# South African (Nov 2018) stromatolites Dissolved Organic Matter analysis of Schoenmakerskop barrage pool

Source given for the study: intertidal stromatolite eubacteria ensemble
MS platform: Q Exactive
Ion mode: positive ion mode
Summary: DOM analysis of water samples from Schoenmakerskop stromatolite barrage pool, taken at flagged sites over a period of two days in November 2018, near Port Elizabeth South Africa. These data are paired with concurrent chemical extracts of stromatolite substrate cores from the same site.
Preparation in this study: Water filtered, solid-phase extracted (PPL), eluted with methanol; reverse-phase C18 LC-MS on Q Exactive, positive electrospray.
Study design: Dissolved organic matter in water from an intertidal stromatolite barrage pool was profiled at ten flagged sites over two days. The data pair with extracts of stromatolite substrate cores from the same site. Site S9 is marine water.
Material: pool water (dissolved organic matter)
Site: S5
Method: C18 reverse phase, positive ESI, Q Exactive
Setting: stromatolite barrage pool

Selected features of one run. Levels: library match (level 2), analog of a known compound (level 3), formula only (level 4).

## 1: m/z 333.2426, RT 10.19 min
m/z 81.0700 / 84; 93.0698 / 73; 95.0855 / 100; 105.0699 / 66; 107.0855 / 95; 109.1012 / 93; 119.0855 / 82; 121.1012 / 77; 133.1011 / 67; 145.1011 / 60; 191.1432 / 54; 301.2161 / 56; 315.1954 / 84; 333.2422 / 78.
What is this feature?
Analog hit: Norethandrolone | CCC1(O)CCC2C3CCC4=CC(=O)CCC4C3CCC21C | [M+H]+ | delta +30.0106 | +CH2O. So [M+H]+ of C21H32O3. Treat the relationship as a lead only.
Assigned peaks: 81.0700 = C6H9+; 93.0698 = C7H9+; 95.0855 = C7H11+; 105.0699 = C8H9+; 107.0855 = C8H11+; 109.1012 = C8H13+; 119.0855 = C9H11+; 145.1011 = C11H13+ (C10H20O3 lost); 191.1432 = C13H19O+ (C8H14O2 lost); 333.2422 = C21H33O3+ precursor

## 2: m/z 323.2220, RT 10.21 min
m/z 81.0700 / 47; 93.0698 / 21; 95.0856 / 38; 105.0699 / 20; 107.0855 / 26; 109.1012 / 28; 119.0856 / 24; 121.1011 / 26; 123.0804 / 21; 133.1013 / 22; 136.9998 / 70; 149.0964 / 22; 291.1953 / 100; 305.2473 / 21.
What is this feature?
Composition C19H31O4+; not identified further. (p = 1.00).
Assigned peaks: 81.0700 = C6H9+; 93.0698 = C7H9+; 95.0856 = C7H11+; 105.0699 = C8H9+; 107.0855 = C8H11+; 109.1012 = C8H13+; 119.0856 = C9H11+; 149.0964 = C10H13O+ (C9H18O3 lost); 291.1953 = C18H27O3+ (CH4O lost)

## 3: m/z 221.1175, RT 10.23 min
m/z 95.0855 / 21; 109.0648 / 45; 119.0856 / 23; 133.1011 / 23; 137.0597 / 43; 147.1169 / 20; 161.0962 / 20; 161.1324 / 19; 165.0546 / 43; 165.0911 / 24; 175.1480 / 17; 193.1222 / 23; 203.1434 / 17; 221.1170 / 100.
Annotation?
Likely formula C13H16O3 ([M+H]+, ion C13H17O3+). (p = 0.72).
Assigned peaks: 95.0855 = C7H11+ (C6H6O3 lost); 109.0648 = C7H9O+ (C6H8O2 lost); 119.0856 = C9H11+ (C4H6O3 lost); 137.0597 = C8H9O2+ (C5H8O lost); 147.1169 = C11H15+ (C2H2O3 lost); 161.0962 = C11H13O+ (C2H4O2 lost); 165.0546 = C9H9O3+ (C4H8 lost); 165.0911 = C10H13O2+ (C3H4O lost); 193.1222 = C12H17O2+ (CO lost); 221.1170 = C13H17O3+ precursor

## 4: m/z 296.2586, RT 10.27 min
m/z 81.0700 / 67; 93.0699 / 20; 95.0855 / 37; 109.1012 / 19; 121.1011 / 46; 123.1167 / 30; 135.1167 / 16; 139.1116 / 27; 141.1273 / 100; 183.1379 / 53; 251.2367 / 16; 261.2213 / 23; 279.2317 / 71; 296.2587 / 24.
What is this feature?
Composition C18H34NO2+; not identified further. (p = 1.00).
Assigned peaks: 81.0700 = C6H9+; 93.0699 = C7H9+; 95.0855 = C7H11+; 109.1012 = C8H13+ (C10H21NO2 lost); 123.1167 = C9H15+ (C9H19NO2 lost); 135.1167 = C10H15+ (C8H19NO2 lost); 139.1116 = C9H15O+ (C9H19NO lost); 141.1273 = C9H17O+ (C9H17NO lost); 183.1379 = C11H19O2+ (C7H15N lost); 251.2367 = C17H31O+ (CH3NO lost); 261.2213 = C18H29O+ (H2O + NH3 lost); 279.2317 = C18H31O2+ (NH3 lost); 296.2587 = C18H34NO2+ precursor

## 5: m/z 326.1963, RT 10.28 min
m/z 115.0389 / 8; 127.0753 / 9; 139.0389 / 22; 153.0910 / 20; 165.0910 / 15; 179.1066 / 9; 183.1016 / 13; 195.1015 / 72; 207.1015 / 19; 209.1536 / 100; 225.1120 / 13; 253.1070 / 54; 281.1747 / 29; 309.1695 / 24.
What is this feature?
Likely formula C17H24O5 ([M+NH4]+, ion C17H28NO5+). (p = 0.87).
Assigned peaks: 115.0389 = C5H7O3+; 127.0753 = C7H11O2+ (C10H17NO3 lost); 139.0389 = C7H7O3+ (C10H21NO2 lost); 153.0910 = C9H13O2+ (C8H15NO3 lost); 165.0910 = C10H13O2+ (C7H15NO3 lost); 179.1066 = C11H15O2+ (C6H13NO3 lost); 183.1016 = C10H15O3+ (C7H13NO2 lost); 195.1015 = C11H15O3+ (C6H13NO2 lost); 207.1015 = C12H15O3+ (C5H13NO2 lost); 209.1536 = C13H21O2+ (C4H7NO3 lost); 225.1120 = C12H17O4+ (C5H11NO lost); 253.1070 = C13H17O5+ (C4H11N lost); 281.1747 = C16H25O4+ (CH3NO lost); 309.1695 = C17H25O5+ (NH3 lost)

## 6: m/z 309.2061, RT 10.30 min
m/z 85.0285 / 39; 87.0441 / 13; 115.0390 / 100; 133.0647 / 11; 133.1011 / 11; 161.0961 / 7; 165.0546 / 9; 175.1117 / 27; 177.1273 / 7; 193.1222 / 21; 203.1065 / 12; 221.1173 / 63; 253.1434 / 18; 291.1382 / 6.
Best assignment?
Composition C18H29O4+; not identified further. (p = 0.97).
Assigned peaks: 85.0285 = C4H5O2+; 87.0441 = C4H7O2+; 115.0390 = C5H7O3+ (C13H22O lost); 133.0647 = C9H9O+ (C9H20O3 lost); 161.0961 = C11H13O+ (C7H16O3 lost); 165.0546 = C9H9O3+ (C9H20O lost); 175.1117 = C12H15O+ (C6H14O3 lost); 177.1273 = C12H17O+ (C6H12O3 lost); 193.1222 = C12H17O2+ (C6H12O2 lost); 221.1173 = C13H17O3+ (C5H12O lost); 253.1434 = C14H21O4+ (C4H8 lost)

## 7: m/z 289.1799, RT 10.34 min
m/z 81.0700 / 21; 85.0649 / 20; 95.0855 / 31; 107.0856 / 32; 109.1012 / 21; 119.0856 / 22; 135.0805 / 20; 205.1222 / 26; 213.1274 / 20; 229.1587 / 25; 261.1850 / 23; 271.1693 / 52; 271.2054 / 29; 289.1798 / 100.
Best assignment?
Composition C18H25O3+; not identified further. (p = 1.00).
Assigned peaks: 81.0700 = C6H9+; 85.0649 = C5H9O+; 95.0855 = C7H11+ (C11H14O3 lost); 107.0856 = C8H11+ (C10H14O3 lost); 109.1012 = C8H13+ (C10H12O3 lost); 119.0856 = C9H11+ (C9H14O3 lost); 205.1222 = C13H17O2+ (C5H8O lost); 213.1274 = C15H17O+ (C3H8O2 lost); 229.1587 = C16H21O+ (C2H4O2 lost); 261.1850 = C17H25O2+ (CO lost); 271.1693 = C18H23O2+ (H2O lost); 289.1798 = C18H25O3+ precursor

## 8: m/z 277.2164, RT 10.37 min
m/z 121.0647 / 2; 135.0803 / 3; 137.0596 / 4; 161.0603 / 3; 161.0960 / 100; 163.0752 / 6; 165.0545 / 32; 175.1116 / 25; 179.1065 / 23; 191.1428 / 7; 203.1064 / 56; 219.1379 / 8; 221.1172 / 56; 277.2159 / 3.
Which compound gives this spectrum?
Composition C18H29O2+; not identified further. (p = 1.00).
Assigned peaks: 137.0596 = C8H9O2+ (C10H20 lost); 161.0960 = C11H13O+ (C7H16O lost); 163.0752 = C10H11O2+ (C8H18 lost); 175.1116 = C12H15O+ (C6H14O lost); 179.1065 = C11H15O2+ (C7H14 lost); 191.1428 = C13H19O+ (C5H10O lost); 219.1379 = C14H19O2+ (C4H10 lost); 277.2159 = C18H29O2+ precursor

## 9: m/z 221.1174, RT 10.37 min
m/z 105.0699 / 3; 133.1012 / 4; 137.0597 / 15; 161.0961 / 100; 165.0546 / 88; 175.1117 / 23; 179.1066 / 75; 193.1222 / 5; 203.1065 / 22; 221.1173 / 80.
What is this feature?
Composition C13H17O3+; not identified further. (p = 1.00).
Assigned peaks: 137.0597 = C8H9O2+ (C5H8O lost); 161.0961 = C11H13O+ (C2H4O2 lost); 165.0546 = C9H9O3+ (C4H8 lost); 175.1117 = C12H15O+ (CH2O2 lost); 179.1066 = C11H15O2+ (C2H2O lost); 193.1222 = C12H17O2+ (CO lost); 203.1065 = C13H15O2+ (H2O lost); 221.1173 = C13H17O3+ precursor

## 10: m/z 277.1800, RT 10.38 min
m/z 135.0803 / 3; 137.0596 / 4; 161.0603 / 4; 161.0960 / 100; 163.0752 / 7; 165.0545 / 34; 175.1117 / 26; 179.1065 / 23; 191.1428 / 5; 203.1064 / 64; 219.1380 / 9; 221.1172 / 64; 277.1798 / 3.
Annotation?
Composition C17H25O3+; not identified further. (p = 1.00).
Assigned peaks: 137.0596 = C8H9O2+ (C9H16O lost); 161.0960 = C11H13O+ (C6H12O2 lost); 163.0752 = C10H11O2+ (C7H14O lost); 165.0545 = C9H9O3+ (C8H16 lost); 175.1117 = C12H15O+ (C5H10O2 lost); 179.1065 = C11H15O2+ (C6H10O lost); 191.1428 = C13H19O+ (C4H6O2 lost); 203.1064 = C13H15O2+ (C4H10O lost); 219.1380 = C14H19O2+ (C3H6O lost); 221.1172 = C13H17O3+ (C4H8 lost); 277.1798 = C17H25O3+ precursor

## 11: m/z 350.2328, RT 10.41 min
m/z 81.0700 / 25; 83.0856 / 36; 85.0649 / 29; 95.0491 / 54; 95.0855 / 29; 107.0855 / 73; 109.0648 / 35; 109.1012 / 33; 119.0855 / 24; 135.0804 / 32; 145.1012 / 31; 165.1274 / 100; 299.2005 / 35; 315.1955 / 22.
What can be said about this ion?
Composition C20H32NO4+; not identified further. (p = 1.00).
Assigned peaks: 81.0700 = C6H9+; 83.0856 = C6H11+; 85.0649 = C5H9O+; 95.0491 = C6H7O+; 95.0855 = C7H11+; 107.0855 = C8H11+; 109.0648 = C7H9O+; 109.1012 = C8H13+; 119.0855 = C9H11+; 145.1012 = C11H13+; 165.1274 = C11H17O+ (C9H15NO3 lost); 315.1955 = C20H27O3+ (H2O + NH3 lost)

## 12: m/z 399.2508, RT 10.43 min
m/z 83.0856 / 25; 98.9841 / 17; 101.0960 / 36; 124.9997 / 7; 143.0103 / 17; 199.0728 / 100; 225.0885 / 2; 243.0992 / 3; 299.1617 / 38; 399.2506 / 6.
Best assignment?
[M+H]+, C18H39O7P, CCCCOCCOP(=O)(OCCOCCCC)OCCOCCCC, Tri(butoxyethyl)phosphate [level 2] No standard was run, so an isomer is possible.
Assigned peaks: 83.0856 = C6H11+; 98.9841 = H4O4P+; 101.0960 = C6H13O+ (*CCOCCCC); 124.9997 = C2H6O4P+; 143.0103 = C2H8O5P+; 199.0728 = C6H16O5P+; 225.0885 = C8H18O5P+ (C10H22O2 lost); 243.0992 = C8H20O6P+ (C10H20O lost); 299.1617 = C12H28O6P+ (*OP(=O)(OCCOCCCC)OCCOCCCC); 399.2506 = C18H40O7P+ precursor

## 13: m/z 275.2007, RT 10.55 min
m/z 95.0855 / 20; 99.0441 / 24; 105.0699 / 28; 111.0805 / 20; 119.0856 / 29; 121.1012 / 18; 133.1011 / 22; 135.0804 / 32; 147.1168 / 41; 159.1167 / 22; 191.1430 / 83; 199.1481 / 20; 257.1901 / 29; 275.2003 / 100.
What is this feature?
Composition C18H27O2+; not identified further. (p = 1.00).
Assigned peaks: 95.0855 = C7H11+ (C11H16O2 lost); 99.0441 = C5H7O2+ (C13H20 lost); 105.0699 = C8H9+ (C10H18O2 lost); 111.0805 = C7H11O+ (C11H16O lost); 119.0856 = C9H11+ (C9H16O2 lost); 147.1168 = C11H15+ (C7H12O2 lost); 159.1167 = C12H15+ (C6H12O2 lost); 191.1430 = C13H19O+ (C5H8O lost); 199.1481 = C15H19+ (C3H8O2 lost); 257.1901 = C18H25O+ (H2O lost); 275.2003 = C18H27O2+ precursor

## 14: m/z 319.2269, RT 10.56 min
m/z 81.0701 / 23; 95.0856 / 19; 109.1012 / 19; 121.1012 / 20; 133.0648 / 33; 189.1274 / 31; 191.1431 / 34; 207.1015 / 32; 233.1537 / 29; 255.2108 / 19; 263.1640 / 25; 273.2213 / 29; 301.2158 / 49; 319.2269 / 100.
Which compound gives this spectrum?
Composition C20H31O3+; not identified further. (p = 1.00).
Assigned peaks: 81.0701 = C6H9+; 95.0856 = C7H11+; 109.1012 = C8H13+; 133.0648 = C9H9O+ (C11H22O2 lost); 189.1274 = C13H17O+ (C7H14O2 lost); 191.1431 = C13H19O+ (C7H12O2 lost); 207.1015 = C12H15O3+ (C8H16 lost); 233.1537 = C15H21O2+ (C5H10O lost); 255.2108 = C19H27+ (CH2O2 + H2O lost); 263.1640 = C16H23O3+ (C4H8 lost); 273.2213 = C19H29O+ (CH2O2 lost); 301.2158 = C20H29O2+ (H2O lost); 319.2269 = C20H31O3+ precursor

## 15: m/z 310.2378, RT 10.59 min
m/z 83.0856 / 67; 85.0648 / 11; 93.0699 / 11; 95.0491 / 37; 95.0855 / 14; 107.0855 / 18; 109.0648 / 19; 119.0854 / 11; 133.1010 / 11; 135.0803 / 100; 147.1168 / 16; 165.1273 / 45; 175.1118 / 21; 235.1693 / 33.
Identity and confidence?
Composition C18H32NO3+; not identified further. (p = 0.97).
Assigned peaks: 83.0856 = C6H11+; 85.0648 = C5H9O+; 93.0699 = C7H9+; 95.0491 = C6H7O+; 95.0855 = C7H11+; 107.0855 = C8H11+; 109.0648 = C7H9O+; 119.0854 = C9H11+ (C9H21NO3 lost); 147.1168 = C11H15+ (C7H17NO3 lost); 165.1273 = C11H17O+ (C7H15NO2 lost); 235.1693 = C15H23O2+ (C3H9NO lost)

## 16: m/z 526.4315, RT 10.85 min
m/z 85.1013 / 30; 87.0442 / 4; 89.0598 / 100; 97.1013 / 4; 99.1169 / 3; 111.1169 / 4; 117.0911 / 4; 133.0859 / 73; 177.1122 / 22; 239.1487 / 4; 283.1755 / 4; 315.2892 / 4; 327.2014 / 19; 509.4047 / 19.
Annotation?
Likely formula C27H56O8 ([M+NH4]+, ion C27H60NO8+). (p = 0.95).
Assigned peaks: 85.1013 = C6H13+; 111.1169 = C8H15+; 117.0911 = C6H13O2+; 239.1487 = C10H23O6+; 327.2014 = C14H31O8+ (C13H29N lost); 509.4047 = C27H57O8+ (NH3 lost)
Candidates for C27H56O8 [M+NH4]+, with the chance of each: 0.19 CCCCCCCCCCCCCOCCOCCOCCOCCOCCOCCOCCO; 0.10 CCCCCCCCCCCC(C)OCCOCCOCCOCCOCCOCCOCCO (in silico); 0.71 something else

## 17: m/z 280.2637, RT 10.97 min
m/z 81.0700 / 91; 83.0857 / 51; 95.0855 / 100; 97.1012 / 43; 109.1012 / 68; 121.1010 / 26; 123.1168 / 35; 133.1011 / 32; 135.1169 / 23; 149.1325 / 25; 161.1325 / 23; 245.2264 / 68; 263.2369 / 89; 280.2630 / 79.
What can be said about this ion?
Composition C18H34NO+; not identified further. Class: Fatty Acyls. (p = 0.99).
Assigned peaks: 81.0700 = C6H9+ (C12H25NO lost); 83.0857 = C6H11+ (C12H23NO lost); 95.0855 = C7H11+ (C11H23NO lost); 97.1012 = C7H13+ (C11H21NO lost); 109.1012 = C8H13+ (C10H21NO lost); 123.1168 = C9H15+ (C9H19NO lost); 135.1169 = C10H15+ (C8H19NO lost); 149.1325 = C11H17+ (C7H17NO lost); 245.2264 = C18H29+ (H2O + NH3 lost); 263.2369 = C18H31O+ (NH3 lost); 280.2630 = C18H34NO+ precursor

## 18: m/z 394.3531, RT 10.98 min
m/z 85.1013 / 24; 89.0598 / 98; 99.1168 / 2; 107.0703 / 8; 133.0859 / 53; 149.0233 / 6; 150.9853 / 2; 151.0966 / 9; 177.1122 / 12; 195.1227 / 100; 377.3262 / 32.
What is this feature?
Likely formula C21H44O5 ([M+NH4]+, ion C21H48NO5+). (p = 0.95).
Assigned peaks: 85.1013 = C6H13+; 107.0703 = C4H11O3+; 151.0966 = C6H15O4+; 195.1227 = C8H19O5+ (C13H29N lost); 377.3262 = C21H45O5+ (NH3 lost)
Candidates for C21H44O5 [M+NH4]+, with the chance of each: 0.13 2-[2-[2-(2-tridecoxyethoxy)ethoxy]ethoxy]ethanol, CCCCCCCCCCCCCOCCOCCOCCOCCO; 0.06 2-[2-[2-(2-tridecan-7-yloxyethoxy)ethoxy]ethoxy]ethanol, CCCCCCC(CCCCCC)OCCOCCOCCOCCO; 0.04 CCCCCCCCCCCC(C)OCCOCCOCCOCCO (in silico); 0.77 something else

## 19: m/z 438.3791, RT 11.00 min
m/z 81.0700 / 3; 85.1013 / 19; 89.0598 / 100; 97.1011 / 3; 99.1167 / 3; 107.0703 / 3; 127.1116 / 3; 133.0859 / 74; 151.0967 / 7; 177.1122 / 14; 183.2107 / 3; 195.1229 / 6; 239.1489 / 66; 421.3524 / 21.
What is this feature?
Likely formula C23H48O6 ([M+NH4]+, ion C23H52NO6+). Class: Organooxygen compounds. (p = 0.99).
Assigned peaks: 85.1013 = C6H13+; 151.0967 = C6H15O4+; 195.1229 = C8H19O5+; 239.1489 = C10H23O6+ (C13H29N lost); 421.3524 = C23H49O6+ (NH3 lost)
Candidates for C23H48O6 [M+NH4]+, with the chance of each: 0.30 2-[2-[2-[2-(2-tridecoxyethoxy)ethoxy]ethoxy]ethoxy]ethanol, CCCCCCCCCCCCCOCCOCCOCCOCCOCCO; 0.70 something else

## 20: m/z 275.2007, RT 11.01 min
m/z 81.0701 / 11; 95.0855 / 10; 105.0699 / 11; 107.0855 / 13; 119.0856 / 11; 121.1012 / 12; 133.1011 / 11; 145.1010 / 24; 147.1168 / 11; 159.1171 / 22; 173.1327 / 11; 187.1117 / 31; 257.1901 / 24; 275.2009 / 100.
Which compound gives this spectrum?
Composition C18H27O2+; not identified further. (p = 1.00).
Assigned peaks: 81.0701 = C6H9+ (C12H18O2 lost); 95.0855 = C7H11+ (C11H16O2 lost); 105.0699 = C8H9+ (C10H18O2 lost); 107.0855 = C8H11+ (C10H16O2 lost); 119.0856 = C9H11+ (C9H16O2 lost); 145.1010 = C11H13+ (C7H14O2 lost); 147.1168 = C11H15+ (C7H12O2 lost); 159.1171 = C12H15+ (C6H12O2 lost); 173.1327 = C13H17+ (C5H10O2 lost); 187.1117 = C13H15O+ (C5H12O lost); 257.1901 = C18H25O+ (H2O lost); 275.2009 = C18H27O2+ precursor
